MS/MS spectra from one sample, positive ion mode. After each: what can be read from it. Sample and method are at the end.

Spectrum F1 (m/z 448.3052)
95.086|6 (C7H11+) / 107.086|6 (C8H11+) / 145.101|24 (C11H13+)
147.117|6 (C11H15+) / 149.132|9 (C11H17+) / 199.148|7 (C15H19+)
226.849|6 / 226.854|5 / 309.258|42 (C23H33+)
337.253|13 (C24H33O+) / 355.263|22 (C24H35O2+) / 373.274|10 (C24H37O3+)
430.295|15 (C26H40NO4+) / 448.305|100 (C26H42NO5+ (precursor))
Identity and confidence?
Composition C26H42NO5+; not identified further. Likely class: Steroids and steroid derivatives. Energy setting: 30.

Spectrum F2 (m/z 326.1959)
85.028|100 (C4H5O2+) / 99.044|4 (C5H7O2+) / 119.085|5 (C9H11+)
147.080|5 (C10H11O+) / 165.091|18 (C10H13O2+) / 183.102|40 (C10H15O3+)
267.123|16 (C14H19O5+) / 326.196|92 (C17H28NO5+ (precursor))
What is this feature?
Lipid: CAR 10:3;O (C17H27NO5, [M+H]+). The places of the oxygens and of any double bond are not determined. Energy setting: 30.

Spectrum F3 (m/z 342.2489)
59.049|32 (C3H7O+) / 87.044|9 (C4H7O2+) / 89.060|49 (C4H9O2+)
101.060|4 (C5H9O2+) / 103.075|23 (C5H11O2+) / 133.086|16 (C6H13O3+)
147.102|17 (C7H15O3+) / 191.128|6 / 205.143|5
226.850|20 / 325.222|100 (C15H33O7+) / 342.247|5 (C15H36NO7+ (precursor))
What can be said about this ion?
Likely formula C15H32O7 ([M+NH4]+, ion C15H36NO7+). Energy setting: 30.
Chance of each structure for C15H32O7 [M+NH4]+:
CCOCCOCCOCCOCCOCCOCCOC, p=0.11
COCCOCCCOCCOCCOCCOCCOC (in silico), p=0.08
OCCCOCCCOCCCOCCOCCOCCO (in silico), p=0.03
not listed, p=0.78

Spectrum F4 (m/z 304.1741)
60.081|9 (C3H10N+) / 85.028|100 (C4H5O2+) / 101.023|5 (C4H5O3+)
103.039|8 (C4H7O3+) / 130.065|11 (C9H8N+) / 144.102|4 (C7H14NO2+)
203.055|15 (C8H11O6+) / 244.152|7 / 304.176|87 (C14H26NO6+ (precursor))
Identity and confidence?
Level 3: CAR 7:1;O2 | C14H25NO6 | [M+H]+. Energy setting: 30.

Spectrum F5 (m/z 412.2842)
76.039|20 (C2H6NO2+) / 81.070|12 (C6H9+) / 93.070|13 (C7H9+)
105.070|8 (C8H9+) / 107.085|8 (C8H11+) / 119.085|7 (C9H11+)
158.081|8 (C7H12NO3+) / 159.117|9 (C12H15+) / 209.132|9 (C16H17+)
227.143|8 (C16H19O+) / 319.242|14 (C24H31+) / 337.252|31 (C24H33O+)
341.247|10 / 412.284|100 (C26H38NO3+ (precursor))
Which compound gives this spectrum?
Level 3: related to the [M+H-2H2O]+ ion of Glycoursodeoxycholic acid, CC(CCC(=O)NCC(=O)O)C1CCC2C3C(O)CC4CC(O)CCC4(C)C3CCC12C, with -H2 (-2.0157 Da). Ion formula C26H38NO3+. The formula is firmer than the structure. Energy setting: 30.

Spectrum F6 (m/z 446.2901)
81.070|10 (C6H9+) / 93.070|8 (C7H9+) / 107.085|8 (C8H11+)
145.101|6 (C11H13+) / 147.117|5 (C11H15+) / 199.148|6 (C15H19+)
213.164|7 (C16H21+) / 226.852|11 / 307.242|14 (C23H31+)
325.253|11 (C23H33O+) / 335.237|9 (C24H31O+) / 353.247|19 (C24H33O2+)
371.258|9 (C24H35O3+) / 446.290|100 (C26H40NO5+ (precursor))
Annotation?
Composition C26H40NO5+; not identified further. Energy setting: 30.

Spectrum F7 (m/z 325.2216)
59.049|72 (C3H7O+) / 89.060|100 (C4H9O2+) / 99.044|9 (C5H7O2+)
101.060|9 (C5H9O2+) / 103.075|46 (C5H11O2+) / 133.086|38 (C6H13O3+)
147.102|38 (C7H15O3+) / 161.117|10 (C8H17O3+) / 191.128|17 (C9H19O4+)
205.143|8 (C10H21O4+) / 226.846|8 / 226.849|8
226.853|11 / 325.222|51 (C15H33O7+ (precursor))
Identity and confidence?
Likely formula C15H32O7 ([M+H]+, ion C15H33O7+). Likely class: Organooxygen compounds. Energy setting: 30.
Chance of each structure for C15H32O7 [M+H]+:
OCCCOCCCOCCCOCCOCCOCCO (in silico), p=0.06
CCOCCOCCOCCOCCOCCOCCOC, p=0.05
COCCOCCCOCCOCCOCCOCCOC (in silico), p=0.03
not listed, p=0.86

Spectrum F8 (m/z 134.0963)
79.054|19 (C6H7+) / 105.033|20 / 106.065|100 (C7H8N+)
107.049|5 / 134.096|32 (C9H12N+ (precursor))
Identity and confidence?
Composition C9H12N+; not identified further. May be an in-source fragment. Energy setting: 30.

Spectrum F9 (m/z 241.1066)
67.054|4 (C5H7+) / 69.070|3 (C5H9+) / 71.049|3 (C4H7O+)
85.028|17 (C4H5O2+) / 95.086|11 (C7H11+) / 101.023|9 (C4H5O3+)
110.060|3 / 153.055|18 (C8H9O3+) / 163.075|4 (C10H11O2+)
177.091|4 (C11H13O2+) / 181.086|4 (C10H13O3+) / 223.097|6 (C12H15O4+)
223.153|8 / 241.107|100 (C12H17O5+ (precursor))
Which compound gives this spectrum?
Likely formula C12H16O5 ([M+H]+, ion C12H17O5+). Energy setting: 30.

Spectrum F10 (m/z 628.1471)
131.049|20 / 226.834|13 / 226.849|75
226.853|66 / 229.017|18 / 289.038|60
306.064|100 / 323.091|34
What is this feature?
No annotation. Energy setting: 30.

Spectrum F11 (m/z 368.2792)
60.081|9 (C3H10N+) / 69.070|4 (C5H9+) / 81.070|5 (C6H9+)
85.028|85 (C4H5O2+) / 137.060|4 (C8H9O2+) / 197.081|5 (C10H13O4+)
203.070|12 / 288.159|9 / 368.279|100 (C21H38NO4+ (precursor))
Identity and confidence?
[M+H]+ of CAR 14:2, C21H37NO4 (rule-based lipid annotation). Energy setting: 30.

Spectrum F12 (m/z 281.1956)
59.049|100 (C3H7O+) / 89.060|56 (C4H9O2+) / 101.060|6
103.075|57 (C5H11O2+) / 117.091|7 (C6H13O2+) / 135.080|4
147.102|32 (C7H15O3+) / 161.117|16 (C8H17O3+) / 165.112|5
205.143|8 (C10H21O4+) / 223.154|7 / 226.851|6
226.853|5 / 281.196|47 (C13H29O6+ (precursor))
Identity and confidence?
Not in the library, but it fragments like 2,5,8,11,14-Pentaoxahexadecan-16-ol (COCCOCCOCCOCCOCCO) offset by +28.0313 = +C2H4. Ion C13H29O6+, neutral C13H28O6. The scaffold is a hypothesis. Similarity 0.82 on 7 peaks. Energy setting: 30.

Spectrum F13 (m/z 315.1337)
60.081|5 (C3H10N+) / 85.028|100 (C4H5O2+) / 86.032|29
227.118|9 (C14H15N2O+) / 255.113|6 (C15H15N2O2+) / 256.162|14
287.139|6 (C16H19N2O3+) / 297.124|6 (C17H17N2O3+) / 315.134|14 (C17H19N2O4+ (precursor))
Which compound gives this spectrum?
Composition C17H19N2O4+; not identified further. Energy setting: 30.

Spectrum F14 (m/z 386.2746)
59.049|32 (C3H7O+) / 89.060|82 (C4H9O2+) / 103.075|19 (C5H11O2+)
133.086|25 (C6H13O3+) / 147.101|19 (C7H15O3+) / 226.850|20
369.248|100 (C17H37O8+) / 386.274|23 (C17H40NO8+ (precursor))
Which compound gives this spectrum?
Likely formula C17H36O8 ([M+NH4]+, ion C17H40NO8+). Likely class: Organooxygen compounds. Energy setting: 30.

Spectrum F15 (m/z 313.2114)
69.070|6 (C5H9+) / 83.086|9 (C6H11+) / 84.044|19 (C4H6NO+)
84.081|27 (C5H10N+) / 85.028|30 (C4H5O2+) / 101.071|7 (C4H9N2O+)
129.066|11 (C5H9N2O2+) / 129.102|7 (C6H13N2O+) / 130.050|56 (C5H8NO3+)
147.076|19 (C5H11N2O3+) / 167.143|7 (C11H19O+) / 189.123|6 (C8H17N2O3+)
208.170|9 (C13H22NO+) / 313.212|100 (C16H29N2O4+ (precursor))
Best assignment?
Composition C16H29N2O4+; not identified further. Likely class: Carboxylic acids and derivatives. Energy setting: 30.

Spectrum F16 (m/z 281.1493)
84.081|11 (C5H10N+) / 134.096|100 (C9H12N+) / 148.112|72 (C10H14N+)
175.123|15 (C11H15N2+) / 176.107|27 (C11H14NO+) / 177.055|10 (C10H9O3+)
178.058|21 / 197.128|16 (C10H17N2O2+) / 211.144|21 (C11H19N2O2+)
221.128|11 (C12H17N2O2+) / 239.139|33 (C12H19N2O3+) / 253.154|58 (C13H21N2O3+)
263.140|8 (C14H19N2O3+) / 281.150|57 (C14H21N2O4+ (precursor))
Which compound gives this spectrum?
Composition C14H21N2O4+; not identified further. Energy setting: 30.
Chance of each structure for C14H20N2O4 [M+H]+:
CC(=O)NC(CCCCn1c(C)ccc1C=O)C(=O)O (in silico), p=0.14
CC(=O)NC1C=CC(CCC(NC(C)=O)C(=O)O)C=C1, p=0.09
CC(=O)NC(CCCCn1cccc1C(C)=O)C(=O)O (in silico), p=0.04
not listed, p=0.73

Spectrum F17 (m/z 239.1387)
84.081|10 (C5H10N+) / 89.060|17 / 133.086|9
134.096|100 (C9H12N+) / 197.128|22 (C10H17N2O2+) / 239.139|34 (C12H19N2O3+ (precursor))
Which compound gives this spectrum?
Best ion formula, uncertain: C12H19N2O3+. Likely class: Carboxylic acids and derivatives. Energy setting: 30.

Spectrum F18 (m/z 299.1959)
69.070|15 (C5H9+) / 83.060|10 (C4H7N2+) / 83.086|5 (C6H11+)
84.044|35 (C4H6NO+) / 85.028|16 (C4H5O2+) / 101.071|10 (C4H9N2O+)
129.066|22 (C5H9N2O2+) / 130.050|100 (C5H8NO3+) / 135.117|6 (C10H15+)
147.076|24 (C5H11N2O3+) / 153.127|11 (C10H17O+) / 170.154|6 (C10H20NO+)
282.170|8 (C15H24NO4+) / 299.197|49 (C15H27N2O4+ (precursor))
What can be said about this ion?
Composition C15H27N2O4+; not identified further. Energy setting: 30.

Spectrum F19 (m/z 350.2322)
60.081|6 (C3H10N+) / 85.028|98 (C4H5O2+) / 161.132|34 (C12H17+)
291.159|7 (C17H23O4+) / 350.233|100 (C20H32NO4+ (precursor))
Which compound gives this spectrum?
Composition C20H32NO4+; not identified further. Likely class: Fatty Acyls. Energy setting: 30.

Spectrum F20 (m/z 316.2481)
60.081|9 (C3H10N+) / 77.006|5 / 85.028|100 (C4H5O2+)
86.032|7 / 94.032|7 / 95.086|10 (C7H11+)
99.044|6 (C5H7O2+) / 109.101|6 (C8H13+) / 113.096|5 (C7H13O+)
127.112|8 (C8H15O+) / 155.107|7 (C9H15O2+) / 257.176|8
299.168|4 / 316.248|78 (C17H34NO4+ (precursor))
What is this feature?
[M+H]+ of CAR 10:0, C17H33NO4 (rule-based lipid annotation). The spectrum gives chain length, not branching or attachment site. Energy setting: 30.
